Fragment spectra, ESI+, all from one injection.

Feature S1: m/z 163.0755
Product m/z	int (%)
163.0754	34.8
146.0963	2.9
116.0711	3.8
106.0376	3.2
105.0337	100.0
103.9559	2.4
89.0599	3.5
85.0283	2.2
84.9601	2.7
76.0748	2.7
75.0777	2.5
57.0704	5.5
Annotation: Composition C10H11O2+; not identified further. Possibly formed in the source. RT 1.2 min.
Peaks:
m/z 105.0337 C7H5O+ loss of C3H6O
m/z 163.0754 C10H11O2+ precursor

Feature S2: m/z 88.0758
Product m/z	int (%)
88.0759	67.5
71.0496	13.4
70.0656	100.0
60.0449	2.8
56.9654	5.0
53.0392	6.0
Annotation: Likely formula C4H9NO ([M+H]+, ion C4H10NO+). RT 0.9 min.
Structure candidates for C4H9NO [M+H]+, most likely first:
3-iminobutan-2-ol, CC(=N)C(C)O: 0.12
4-iminobutan-2-ol, CC(O)CC=N: 0.08
4-iminobutan-1-ol, N=CCCCO: 0.05
none of these: 0.75
Peaks:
m/z 53.0392 C4H5+ loss of H2O + NH3
m/z 70.0656 C4H8N+ loss of H2O
m/z 71.0496 C4H7O+ loss of NH3
m/z 88.0759 C4H10NO+ precursor

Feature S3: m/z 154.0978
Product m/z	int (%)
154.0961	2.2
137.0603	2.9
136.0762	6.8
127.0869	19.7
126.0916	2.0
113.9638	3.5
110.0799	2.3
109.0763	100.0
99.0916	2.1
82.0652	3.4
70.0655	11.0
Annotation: Composition C7H12N3O+; not identified further. RT 0.6 min.
Structure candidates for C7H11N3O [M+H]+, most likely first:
1-(cyanomethyl)pyrrolidine-2-carboxamide, N#CCN1CCCC1C(N)=O: 0.46
none of these: 0.54
Peaks:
m/z 70.0655 C4H8N+ loss of C3H4N2O
m/z 109.0763 C6H9N2+ loss of CH3NO
m/z 127.0869 C6H11N2O+ loss of HCN
m/z 154.0961 C7H12N3O+ precursor

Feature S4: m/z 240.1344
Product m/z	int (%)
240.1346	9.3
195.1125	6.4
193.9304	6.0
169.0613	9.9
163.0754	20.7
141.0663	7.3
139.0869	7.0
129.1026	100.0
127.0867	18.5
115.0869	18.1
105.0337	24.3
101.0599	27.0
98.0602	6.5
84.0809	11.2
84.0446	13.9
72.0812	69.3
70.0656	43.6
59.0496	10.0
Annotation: Likely formula C11H17N3O3 ([M+H]+, ion C11H18N3O3+). RT 0.7 min.
Structure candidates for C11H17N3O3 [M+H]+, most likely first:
O=C1CCC(C(=O)NCC(=O)N2CCCC2)N1: 0.21
none of these: 0.79
Peaks:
m/z 59.0496 C3H7O+
m/z 70.0656 C4H8N+
m/z 72.0812 C4H10N+
m/z 84.0446 C4H6NO+
m/z 84.0809 C5H10N+
m/z 98.0602 C5H8NO+
m/z 101.0599 C5H9O2+
m/z 105.0337 C7H5O+
m/z 115.0869 C5H11N2O+
m/z 127.0867 C6H11N2O+
m/z 129.1026 C6H13N2O+
m/z 139.0869 C7H11N2O+
m/z 141.0663 C6H9N2O2+ loss of C5H9NO
m/z 163.0754 C10H11O2+ loss of CH7N3O
m/z 169.0613 C7H9N2O3+ loss of C4H9N
m/z 195.1125 C10H15N2O2+ loss of CH3NO
m/z 240.1346 C11H18N3O3+ precursor

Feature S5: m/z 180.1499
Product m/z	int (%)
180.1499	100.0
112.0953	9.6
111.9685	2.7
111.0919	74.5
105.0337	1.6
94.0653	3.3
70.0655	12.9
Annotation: Composition C10H18N3+; not identified further. RT 0.9 min.
Peaks:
m/z 70.0655 C4H8N+
m/z 94.0653 C6H8N+ loss of C4H10N2
m/z 111.0919 C6H11N2+ loss of C4H7N
m/z 180.1499 C10H18N3+ precursor

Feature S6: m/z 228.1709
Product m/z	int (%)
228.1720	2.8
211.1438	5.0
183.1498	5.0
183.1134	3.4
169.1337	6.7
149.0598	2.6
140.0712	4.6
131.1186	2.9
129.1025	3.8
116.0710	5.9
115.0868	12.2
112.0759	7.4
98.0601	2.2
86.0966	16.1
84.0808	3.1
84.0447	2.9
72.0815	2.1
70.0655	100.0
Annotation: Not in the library, but it fragments like Pro-ile (CCC(C)C(NC(=O)C1CCCN1)C(=O)O) offset by -0.9840 = +HN -O. So [M+H]+ of C11H21N3O2. The formula is firmer than the structure. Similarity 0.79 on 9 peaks. RT 0.6 min.
Peaks:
m/z 70.0655 C4H8N+
m/z 72.0815 C4H10N+
m/z 84.0447 C4H6NO+
m/z 84.0808 C5H10N+
m/z 86.0966 C5H12N+
m/z 115.0868 C5H11N2O+
m/z 116.0710 C5H10NO2+
m/z 129.1025 C6H13N2O+ loss of C5H9NO
m/z 131.1186 C6H15N2O+ loss of C5H7NO
m/z 183.1134 C9H15N2O2+ loss of C2H7N
m/z 183.1498 C10H19N2O+ loss of CH3NO
m/z 228.1720 C11H22N3O2+ precursor

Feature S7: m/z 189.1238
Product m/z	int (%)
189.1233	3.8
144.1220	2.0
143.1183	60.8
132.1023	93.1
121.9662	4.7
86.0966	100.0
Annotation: Likely formula C8H16N2O3 ([M+H]+, ion C8H17N2O3+). Likely class: Carboxylic acids and derivatives. RT 0.6 min.
Structure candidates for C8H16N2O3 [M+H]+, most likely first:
Gly-Ile, CCC(C)C(NC(=O)CN)C(=O)O: 0.15
Gly-Leu, CC(C)CC(NC(=O)CN)C(=O)O: 0.12
none of these: 0.73
Peaks:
m/z 86.0966 C5H12N+
m/z 132.1023 C6H14NO2+ loss of C2H3NO
m/z 143.1183 C7H15N2O+ loss of CH2O2
m/z 189.1233 C8H17N2O3+ precursor

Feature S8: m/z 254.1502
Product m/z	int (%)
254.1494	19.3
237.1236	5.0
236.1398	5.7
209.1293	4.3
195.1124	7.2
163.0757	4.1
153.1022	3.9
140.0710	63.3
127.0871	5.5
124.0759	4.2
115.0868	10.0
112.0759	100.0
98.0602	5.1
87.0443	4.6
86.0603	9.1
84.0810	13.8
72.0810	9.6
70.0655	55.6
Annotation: Likely formula C12H19N3O3 ([M+H]+, ion C12H20N3O3+). Likely class: Carboxylic acids and derivatives. RT 0.7 min.
Structure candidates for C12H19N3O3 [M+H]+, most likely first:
CC(=O)N1CCCC1C(=O)N1CCCC1C(N)=O: 0.49
CC=C(NC(=O)C1CCCN1C(C)=O)C(=O)NC: 0.03
none of these: 0.48
Peaks:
m/z 70.0655 C4H8N+
m/z 72.0810 C4H10N+
m/z 84.0810 C5H10N+
m/z 86.0603 C4H8NO+
m/z 87.0443 C4H7O2+
m/z 98.0602 C5H8NO+
m/z 112.0759 C6H10NO+
m/z 115.0868 C5H11N2O+
m/z 124.0759 C7H10NO+
m/z 127.0871 C6H11N2O+
m/z 140.0710 C7H10NO2+
m/z 163.0757 C10H11O2+ loss of C2H9N3O
m/z 195.1124 C10H15N2O2+ loss of C2H5NO
m/z 209.1293 C11H17N2O2+ loss of CH3NO
m/z 236.1398 C12H18N3O2+ loss of H2O
m/z 237.1236 C12H17N2O3+ loss of NH3
m/z 254.1494 C12H20N3O3+ precursor

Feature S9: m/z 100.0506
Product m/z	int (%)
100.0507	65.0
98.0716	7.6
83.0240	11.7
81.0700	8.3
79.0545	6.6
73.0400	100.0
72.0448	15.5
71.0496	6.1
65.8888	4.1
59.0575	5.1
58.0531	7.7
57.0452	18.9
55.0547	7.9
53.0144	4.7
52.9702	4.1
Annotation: Likely formula C3H5N3O ([M+H]+, ion C3H6N3O+). RT 0.5 min.
Peaks:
m/z 53.0144 C2HN2+ loss of CH5NO
m/z 57.0452 C2H5N2+ loss of HNCO
m/z 73.0400 C2H5N2O+ loss of HCN
m/z 83.0240 C3H3N2O+ loss of NH3
m/z 100.0507 C3H6N3O+ precursor

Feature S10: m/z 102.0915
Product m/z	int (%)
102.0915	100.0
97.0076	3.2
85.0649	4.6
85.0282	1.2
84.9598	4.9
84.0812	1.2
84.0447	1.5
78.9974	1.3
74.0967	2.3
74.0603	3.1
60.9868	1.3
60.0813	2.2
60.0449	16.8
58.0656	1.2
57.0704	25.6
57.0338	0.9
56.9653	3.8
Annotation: Composition C5H12NO+; not identified further. RT 0.8 min.
Peaks:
m/z 57.0704 C4H9+ loss of CH3NO
m/z 58.0656 C3H8N+ loss of C2H4O
m/z 60.0449 C2H6NO+ loss of C3H6
m/z 60.0813 C3H10N+ loss of C2H2O
m/z 74.0603 C3H8NO+ loss of C2H4
m/z 74.0967 C4H12N+ loss of CO
m/z 84.0812 C5H10N+ loss of H2O
m/z 85.0649 C5H9O+ loss of NH3
m/z 102.0915 C5H12NO+ precursor

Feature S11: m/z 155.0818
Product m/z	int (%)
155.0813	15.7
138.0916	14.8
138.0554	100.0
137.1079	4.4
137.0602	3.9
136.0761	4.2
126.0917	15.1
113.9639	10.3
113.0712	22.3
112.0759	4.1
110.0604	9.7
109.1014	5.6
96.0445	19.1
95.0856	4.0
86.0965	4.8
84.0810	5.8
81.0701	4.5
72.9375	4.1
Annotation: Composition C7H11N2O2+; not identified further. Possibly formed in the source. RT 0.8 min.
Peaks:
m/z 81.0701 C6H9+ loss of CH2N2O2
m/z 84.0810 C5H10N+ loss of C2HNO2
m/z 96.0445 C5H6NO+ loss of C2H5NO
m/z 110.0604 C6H8NO+ loss of CH3NO
m/z 112.0759 C6H10NO+ loss of HNCO
m/z 113.0712 C5H9N2O+ loss of C2H2O
m/z 138.0554 C7H8NO2+ loss of NH3
m/z 155.0813 C7H11N2O2+ precursor

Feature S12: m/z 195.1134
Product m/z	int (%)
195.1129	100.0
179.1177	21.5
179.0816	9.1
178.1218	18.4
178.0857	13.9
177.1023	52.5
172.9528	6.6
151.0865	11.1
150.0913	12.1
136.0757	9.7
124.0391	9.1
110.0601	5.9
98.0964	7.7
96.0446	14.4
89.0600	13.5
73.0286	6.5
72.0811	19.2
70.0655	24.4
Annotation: Composition C10H15N2O2+; not identified further. RT 0.7 min.
Structure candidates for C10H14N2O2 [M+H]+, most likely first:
O=C1C2CCCN2C(=O)C2CCCN12: 0.14
Laccarin, CC(O)=C1C(O)=NC2C1=NCCC2C: 0.06
none of these: 0.80
Peaks:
m/z 70.0655 C4H8N+
m/z 72.0811 C4H10N+
m/z 73.0286 C3H5O2+
m/z 96.0446 C5H6NO+ loss of C5H9NO
m/z 98.0964 C6H12N+ loss of C4H3NO2
m/z 110.0601 C6H8NO+ loss of C4H7NO
m/z 124.0391 C6H6NO2+ loss of C4H9N
m/z 136.0757 C8H10NO+ loss of C2H5NO
m/z 150.0913 C9H12NO+ loss of CH3NO
m/z 151.0865 C8H11N2O+ loss of C2H4O
m/z 177.1023 C10H13N2O+ loss of H2O
m/z 178.0857 C10H12NO2+ loss of NH3
m/z 179.0816 C9H11N2O2+ loss of CH4
m/z 195.1129 C10H15N2O2+ precursor

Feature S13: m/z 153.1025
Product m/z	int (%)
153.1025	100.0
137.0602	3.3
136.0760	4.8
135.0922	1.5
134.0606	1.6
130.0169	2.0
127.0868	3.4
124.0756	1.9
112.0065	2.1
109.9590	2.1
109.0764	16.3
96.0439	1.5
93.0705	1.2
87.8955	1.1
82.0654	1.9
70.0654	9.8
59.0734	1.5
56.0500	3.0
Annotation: Composition C8H13N2O+; not identified further. RT 0.6 min.
Peaks:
m/z 56.0500 C3H6N+ loss of C5H7NO
m/z 70.0654 C4H8N+ loss of C4H5NO
m/z 82.0654 C5H8N+ loss of C3H5NO
m/z 93.0705 C7H9+ loss of CH4N2O
m/z 96.0439 C5H6NO+ loss of C3H7N
m/z 109.0764 C6H9N2+ loss of C2H4O
m/z 124.0756 C7H10NO+ loss of CH3N
m/z 127.0868 C6H11N2O+ loss of C2H2
m/z 135.0922 C8H11N2+ loss of H2O
m/z 136.0760 C8H10NO+ loss of NH3
m/z 153.1025 C8H13N2O+ precursor

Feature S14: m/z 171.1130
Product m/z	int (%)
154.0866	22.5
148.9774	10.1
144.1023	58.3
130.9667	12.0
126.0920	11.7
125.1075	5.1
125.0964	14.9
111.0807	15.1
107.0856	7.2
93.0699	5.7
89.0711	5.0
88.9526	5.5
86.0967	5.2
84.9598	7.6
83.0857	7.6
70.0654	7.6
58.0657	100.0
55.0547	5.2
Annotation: Composition C8H15N2O2+; not identified further. RT 1.1 min.
Peaks:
m/z 55.0547 C4H7+
m/z 58.0657 C3H8N+
m/z 70.0654 C4H8N+
m/z 83.0857 C6H11+ loss of C2H4N2O2
m/z 86.0967 C5H12N+ loss of C3H3NO2
m/z 89.0711 C3H9N2O+ loss of C5H6O
m/z 93.0699 C7H9+ loss of CH6N2O2
m/z 111.0807 C7H11O+ loss of CH4N2O
m/z 125.1075 C7H13N2+ loss of CH2O2
m/z 126.0920 C7H12NO+ loss of CH3NO
m/z 144.1023 C7H14NO2+ loss of HCN
m/z 154.0866 C8H12NO2+ loss of NH3

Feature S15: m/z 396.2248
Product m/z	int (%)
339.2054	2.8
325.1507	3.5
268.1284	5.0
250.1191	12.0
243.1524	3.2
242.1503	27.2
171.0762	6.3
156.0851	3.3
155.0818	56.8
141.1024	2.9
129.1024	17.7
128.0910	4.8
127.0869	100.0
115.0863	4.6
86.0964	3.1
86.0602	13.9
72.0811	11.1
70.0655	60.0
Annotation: Likely formula C18H29N5O5 ([M+H]+, ion C18H30N5O5+). Likely class: Carboxylic acids and derivatives. RT 0.6 min.
Structure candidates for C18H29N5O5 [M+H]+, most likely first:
NCC(=O)N1CCCC1C(=O)N1CC(O)CC1C(=O)NCC(=O)N1CCCC1 (in silico): 0.15
none of these: 0.85
Peaks:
m/z 70.0655 C4H8N+
m/z 72.0811 C4H10N+
m/z 86.0602 C4H8NO+
m/z 115.0863 C5H11N2O+
m/z 127.0869 C6H11N2O+
m/z 129.1024 C6H13N2O+
m/z 155.0818 C7H11N2O2+
m/z 171.0762 C7H11N2O3+
m/z 242.1503 C11H20N3O3+
m/z 250.1191 C12H16N3O3+

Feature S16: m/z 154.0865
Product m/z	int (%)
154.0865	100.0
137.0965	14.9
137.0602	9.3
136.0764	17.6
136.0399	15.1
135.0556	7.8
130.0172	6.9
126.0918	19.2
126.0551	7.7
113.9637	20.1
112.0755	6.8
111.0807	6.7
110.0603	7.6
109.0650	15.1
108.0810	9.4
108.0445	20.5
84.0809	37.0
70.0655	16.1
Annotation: Composition C8H12NO2+; not identified further. RT 0.7 min.
Peaks:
m/z 70.0655 C4H8N+ loss of C4H4O2
m/z 84.0809 C5H10N+ loss of C3H2O2
m/z 108.0445 C6H6NO+ loss of C2H6O
m/z 108.0810 C7H10N+ loss of CH2O2
m/z 109.0650 C7H9O+ loss of CH3NO
m/z 110.0603 C6H8NO+ loss of C2H4O
m/z 111.0807 C7H11O+ loss of HNCO
m/z 112.0755 C6H10NO+ loss of C2H2O
m/z 126.0551 C6H8NO2+ loss of C2H4
m/z 126.0918 C7H12NO+ loss of CO
m/z 136.0764 C8H10NO+ loss of H2O
m/z 137.0602 C8H9O2+ loss of NH3
m/z 154.0865 C8H12NO2+ precursor

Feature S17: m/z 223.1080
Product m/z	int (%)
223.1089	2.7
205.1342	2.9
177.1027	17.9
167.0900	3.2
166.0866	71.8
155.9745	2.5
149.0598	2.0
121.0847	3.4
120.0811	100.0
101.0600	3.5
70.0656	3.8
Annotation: Glycyl-L-phenylalanine, C11H14N2O3, [M+H]+, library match (level 2). SMILES NCC(=O)NC(Cc1ccccc1)C(=O)O. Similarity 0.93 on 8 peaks. RT 0.9 min.
Peaks:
m/z 120.0811 C8H10N+ phenylalanine immonium
m/z 149.0598 C9H9O2+ (piece *C(Cc1ccccc1)C(=O)O)
m/z 166.0866 C9H12NO2+ (piece *NC(Cc1ccccc1)C(=O)O)
m/z 177.1027 C10H13N2O+ loss of CH2O2
m/z 223.1089 C11H15N2O3+ precursor

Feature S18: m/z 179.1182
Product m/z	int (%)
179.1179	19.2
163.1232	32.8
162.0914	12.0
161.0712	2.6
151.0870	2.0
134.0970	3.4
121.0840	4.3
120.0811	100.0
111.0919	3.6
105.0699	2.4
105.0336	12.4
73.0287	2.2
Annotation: Composition C10H15N2O+; not identified further. Possibly formed in the source. RT 0.7 min.
Peaks:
m/z 105.0336 C7H5O+ loss of C3H10N2
m/z 120.0811 C8H10N+ loss of C2H5NO
m/z 162.0914 C10H12NO+ loss of NH3
m/z 179.1179 C10H15N2O+ precursor

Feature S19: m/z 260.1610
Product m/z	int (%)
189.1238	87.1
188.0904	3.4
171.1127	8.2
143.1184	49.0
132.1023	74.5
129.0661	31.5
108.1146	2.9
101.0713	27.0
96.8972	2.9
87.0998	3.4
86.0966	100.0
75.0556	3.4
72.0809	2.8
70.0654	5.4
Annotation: Likely formula C11H21N3O4 ([M+H]+, ion C11H22N3O4+). Likely class: Polypeptides. RT 0.9 min.
Structure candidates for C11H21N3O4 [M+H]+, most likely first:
Ala-Gly-Leu, CC(C)CC(NC(=O)CNC(=O)C(C)N)C(=O)O: 0.45
Ala-Gly-Ile, CCC(C)C(NC(=O)CNC(=O)C(C)N)C(=O)O: 0.07
none of these: 0.48
Peaks:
m/z 70.0654 C4H8N+
m/z 86.0966 C5H12N+
m/z 101.0713 C4H9N2O+
m/z 129.0661 C5H9N2O2+
m/z 132.1023 C6H14NO2+
m/z 143.1184 C7H15N2O+
m/z 171.1127 C8H15N2O2+ loss of C3H7NO2
m/z 189.1238 C8H17N2O3+ loss of C3H5NO

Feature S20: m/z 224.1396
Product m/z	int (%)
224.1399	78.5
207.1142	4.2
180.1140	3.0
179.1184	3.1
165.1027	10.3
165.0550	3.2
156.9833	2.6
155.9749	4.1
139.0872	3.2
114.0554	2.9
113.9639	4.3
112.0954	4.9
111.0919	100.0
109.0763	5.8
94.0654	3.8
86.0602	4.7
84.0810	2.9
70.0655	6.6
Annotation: Composition C11H18N3O2+; not identified further. RT 0.7 min.
Peaks:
m/z 70.0655 C4H8N+
m/z 86.0602 C4H8NO+
m/z 109.0763 C6H9N2+
m/z 111.0919 C6H11N2+
m/z 165.1027 C9H13N2O+ loss of C2H5NO
m/z 207.1142 C11H15N2O2+ loss of NH3
m/z 224.1399 C11H18N3O2+ precursor

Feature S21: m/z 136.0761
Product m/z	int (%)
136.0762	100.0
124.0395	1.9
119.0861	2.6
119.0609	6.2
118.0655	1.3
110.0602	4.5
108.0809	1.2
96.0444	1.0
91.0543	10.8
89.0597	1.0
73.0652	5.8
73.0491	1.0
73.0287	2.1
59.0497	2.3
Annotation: Composition C8H10NO+; not identified further. RT 1.3 min.
Peaks:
m/z 59.0497 C3H7O+ loss of C5H3N
m/z 91.0543 C7H7+ loss of CH3NO
m/z 96.0444 C5H6NO+ loss of C3H4
m/z 108.0809 C7H10N+ loss of CO
m/z 110.0602 C6H8NO+ loss of C2H2
m/z 118.0655 C8H8N+ loss of H2O
m/z 136.0762 C8H10NO+ precursor

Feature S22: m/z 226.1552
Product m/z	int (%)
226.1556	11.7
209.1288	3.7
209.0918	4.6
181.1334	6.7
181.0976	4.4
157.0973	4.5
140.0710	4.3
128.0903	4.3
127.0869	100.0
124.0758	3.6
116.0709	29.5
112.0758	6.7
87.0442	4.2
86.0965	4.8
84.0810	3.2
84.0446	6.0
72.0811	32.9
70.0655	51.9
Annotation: Composition C11H20N3O2+; not identified further. RT 0.7 min.
Peaks:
m/z 70.0655 C4H8N+
m/z 72.0811 C4H10N+
m/z 84.0446 C4H6NO+
m/z 86.0965 C5H12N+
m/z 87.0442 C4H7O2+
m/z 112.0758 C6H10NO+
m/z 116.0709 C5H10NO2+
m/z 127.0869 C6H11N2O+ loss of C5H9NO
m/z 140.0710 C7H10NO2+ loss of C4H10N2
m/z 157.0973 C7H13N2O2+ loss of C4H7N
m/z 181.0976 C9H13N2O2+ loss of C2H7N
m/z 181.1334 C10H17N2O+ loss of CH3NO
m/z 226.1556 C11H20N3O2+ precursor

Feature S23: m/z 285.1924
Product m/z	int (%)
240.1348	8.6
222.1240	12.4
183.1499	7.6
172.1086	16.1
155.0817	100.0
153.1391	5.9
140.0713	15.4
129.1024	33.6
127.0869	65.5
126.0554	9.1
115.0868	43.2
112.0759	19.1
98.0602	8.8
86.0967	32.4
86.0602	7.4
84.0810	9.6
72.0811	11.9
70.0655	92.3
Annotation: Likely formula C13H24N4O3 ([M+H]+, ion C13H25N4O3+). RT 0.6 min.
Peaks:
m/z 70.0655 C4H8N+
m/z 72.0811 C4H10N+
m/z 84.0810 C5H10N+
m/z 86.0602 C4H8NO+
m/z 86.0967 C5H12N+
m/z 98.0602 C5H8NO+
m/z 112.0759 C6H10NO+
m/z 115.0868 C5H11N2O+
m/z 126.0554 C6H8NO2+
m/z 127.0869 C6H11N2O+
m/z 129.1024 C6H13N2O+
m/z 140.0713 C7H10NO2+
m/z 153.1391 C9H17N2+
m/z 155.0817 C7H11N2O2+
m/z 172.1086 C7H14N3O2+
m/z 183.1499 C10H19N2O+
m/z 222.1240 C11H16N3O2+ loss of C2H9NO
m/z 240.1348 C11H18N3O3+ loss of C2H7N

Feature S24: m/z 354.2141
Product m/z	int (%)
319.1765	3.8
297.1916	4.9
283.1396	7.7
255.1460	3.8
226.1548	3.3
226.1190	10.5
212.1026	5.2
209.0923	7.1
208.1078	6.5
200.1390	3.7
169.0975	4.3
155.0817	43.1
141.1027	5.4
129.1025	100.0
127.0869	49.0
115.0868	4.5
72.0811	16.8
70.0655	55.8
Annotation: Likely formula C16H27N5O4 ([M+H]+, ion C16H28N5O4+). RT 0.6 min.
Structure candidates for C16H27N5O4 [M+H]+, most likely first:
CC(NC(=O)C1CCCN1C(=O)CN)C(=O)NCC(=O)N1CCCC1 (in silico): 0.09
CNC(=O)C1CCCN1C(=O)C(C)NC(=O)C1CCCN1C(=O)CN (in silico): 0.03
none of these: 0.88
Peaks:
m/z 70.0655 C4H8N+
m/z 72.0811 C4H10N+
m/z 115.0868 C5H11N2O+
m/z 127.0869 C6H11N2O+
m/z 129.1025 C6H13N2O+
m/z 141.1027 C7H13N2O+
m/z 155.0817 C7H11N2O2+
m/z 169.0975 C8H13N2O2+
m/z 208.1078 C10H14N3O2+
m/z 209.0923 C10H13N2O3+
m/z 212.1026 C9H14N3O3+
m/z 226.1190 C10H16N3O3+
m/z 283.1396 C12H19N4O4+ loss of C4H9N
m/z 297.1916 C14H25N4O3+ loss of C2H3NO

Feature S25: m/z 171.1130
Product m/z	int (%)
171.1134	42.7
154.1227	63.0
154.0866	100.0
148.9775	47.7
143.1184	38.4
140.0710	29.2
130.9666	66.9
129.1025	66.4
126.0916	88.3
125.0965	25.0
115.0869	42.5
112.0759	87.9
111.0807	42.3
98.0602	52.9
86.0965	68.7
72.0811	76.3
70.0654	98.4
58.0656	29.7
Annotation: Composition C8H15N2O2+; not identified further. RT 0.6 min.
Peaks:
m/z 58.0656 C3H8N+
m/z 70.0654 C4H8N+
m/z 72.0811 C4H10N+ loss of C4H5NO2
m/z 86.0965 C5H12N+ loss of C3H3NO2
m/z 98.0602 C5H8NO+ loss of C3H7NO
m/z 111.0807 C7H11O+ loss of CH4N2O
m/z 112.0759 C6H10NO+ loss of C2H5NO
m/z 115.0869 C5H11N2O+ loss of C3H4O
m/z 126.0916 C7H12NO+ loss of CH3NO
m/z 129.1025 C6H13N2O+ loss of C2H2O
m/z 140.0710 C7H10NO2+ loss of CH5N
m/z 143.1184 C7H15N2O+ loss of CO
m/z 154.0866 C8H12NO2+ loss of NH3
m/z 171.1134 C8H15N2O2+ precursor

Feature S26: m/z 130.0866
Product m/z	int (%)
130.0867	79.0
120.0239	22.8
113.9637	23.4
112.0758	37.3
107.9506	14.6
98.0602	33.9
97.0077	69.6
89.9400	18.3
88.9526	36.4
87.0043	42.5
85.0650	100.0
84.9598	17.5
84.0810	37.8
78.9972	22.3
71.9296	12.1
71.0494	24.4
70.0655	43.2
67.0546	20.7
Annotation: Composition C6H12NO2+; not identified further. RT 0.8 min.
Peaks:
m/z 67.0546 C5H7+ loss of CH5NO2
m/z 70.0655 C4H8N+ loss of C2H4O2
m/z 71.0494 C4H7O+ loss of C2H5NO
m/z 84.0810 C5H10N+ loss of CH2O2
m/z 85.0650 C5H9O+ loss of CH3NO
m/z 98.0602 C5H8NO+ loss of CH4O
m/z 112.0758 C6H10NO+ loss of H2O
m/z 130.0867 C6H12NO2+ precursor

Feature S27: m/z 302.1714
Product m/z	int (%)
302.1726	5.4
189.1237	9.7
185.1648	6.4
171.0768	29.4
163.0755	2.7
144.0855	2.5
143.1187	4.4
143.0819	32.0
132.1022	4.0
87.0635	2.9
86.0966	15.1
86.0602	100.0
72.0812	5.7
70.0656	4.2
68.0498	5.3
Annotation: Likely formula C13H23N3O5 ([M+H]+, ion C13H24N3O5+). RT 1.0 min.
Structure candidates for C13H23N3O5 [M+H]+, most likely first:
CC(C)CC(NC(=O)CNC(=O)C1CC(O)CN1)C(=O)O (in silico): 0.10
CCC(C)C(NC(=O)CNC(=O)C1CC(O)CN1)C(=O)O (in silico): 0.06
none of these: 0.84
Peaks:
m/z 68.0498 C4H6N+
m/z 70.0656 C4H8N+
m/z 72.0812 C4H10N+
m/z 86.0602 C4H8NO+
m/z 86.0966 C5H12N+
m/z 143.0819 C6H11N2O2+
m/z 143.1187 C7H15N2O+
m/z 171.0768 C7H11N2O3+
m/z 185.1648 C10H21N2O+
m/z 189.1237 C8H17N2O3+
m/z 302.1726 C13H24N3O5+ precursor

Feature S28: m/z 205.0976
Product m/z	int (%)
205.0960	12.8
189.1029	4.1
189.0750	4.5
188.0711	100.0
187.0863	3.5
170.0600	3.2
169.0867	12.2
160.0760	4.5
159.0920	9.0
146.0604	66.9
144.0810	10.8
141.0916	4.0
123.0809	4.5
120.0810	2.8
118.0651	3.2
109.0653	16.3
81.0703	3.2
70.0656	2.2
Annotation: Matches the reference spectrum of Tryptophan. Formula C11H12N2O2, ion [M+H]+, structure NC(Cc1c[nH]c2ccccc12)C(=O)O. Could also be O=C(O)CNCc1c[nH]c2ccccc12. Class: Organoheterocyclic compounds / Indoles and derivatives. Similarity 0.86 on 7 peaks. RT 0.9 min.
Peaks:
m/z 118.0651 C8H8N+ loss of C3H5NO2
m/z 144.0810 C10H10N+ loss of CH3NO2
m/z 146.0604 C9H8NO+ loss of C2H5NO
m/z 159.0920 C10H11N2+ loss of CH2O2
m/z 160.0760 C10H10NO+ loss of CH3NO
m/z 170.0600 C11H8NO+ loss of H2O + NH3
m/z 188.0711 C11H10NO2+ loss of NH3
m/z 205.0960 C11H13N2O2+ precursor

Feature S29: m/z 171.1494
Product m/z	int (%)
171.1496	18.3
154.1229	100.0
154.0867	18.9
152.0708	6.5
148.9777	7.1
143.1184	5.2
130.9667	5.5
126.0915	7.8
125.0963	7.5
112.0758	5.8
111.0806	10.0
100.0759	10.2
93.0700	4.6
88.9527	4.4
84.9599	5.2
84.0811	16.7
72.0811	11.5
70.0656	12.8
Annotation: Likely formula C9H18N2O ([M+H]+, ion C9H19N2O+). RT 0.9 min.
Peaks:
m/z 70.0656 C4H8N+
m/z 72.0811 C4H10N+ loss of C5H9NO
m/z 84.0811 C5H10N+ loss of C4H9NO
m/z 93.0700 C7H9+ loss of C2H10N2O
m/z 100.0759 C5H10NO+ loss of C4H9N
m/z 111.0806 C7H11O+ loss of C2H8N2
m/z 112.0758 C6H10NO+ loss of C3H9N
m/z 125.0963 C8H13O+ loss of CH6N2
m/z 126.0915 C7H12NO+ loss of C2H7N
m/z 143.1184 C7H15N2O+ loss of C2H4
m/z 154.1229 C9H16NO+ loss of NH3
m/z 171.1496 C9H19N2O+ precursor

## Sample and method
Sample origin: Homo sapiens
Instrument: Q Exactive
Study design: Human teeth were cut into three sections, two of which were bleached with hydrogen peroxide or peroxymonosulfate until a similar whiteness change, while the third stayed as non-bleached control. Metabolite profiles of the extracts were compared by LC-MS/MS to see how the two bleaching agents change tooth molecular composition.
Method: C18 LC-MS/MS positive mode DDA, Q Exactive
Material: tooth crown (enamel and dentin)
Treatment: no bleaching (control)
Project: phase 3 300 human teeth samples
Keywords: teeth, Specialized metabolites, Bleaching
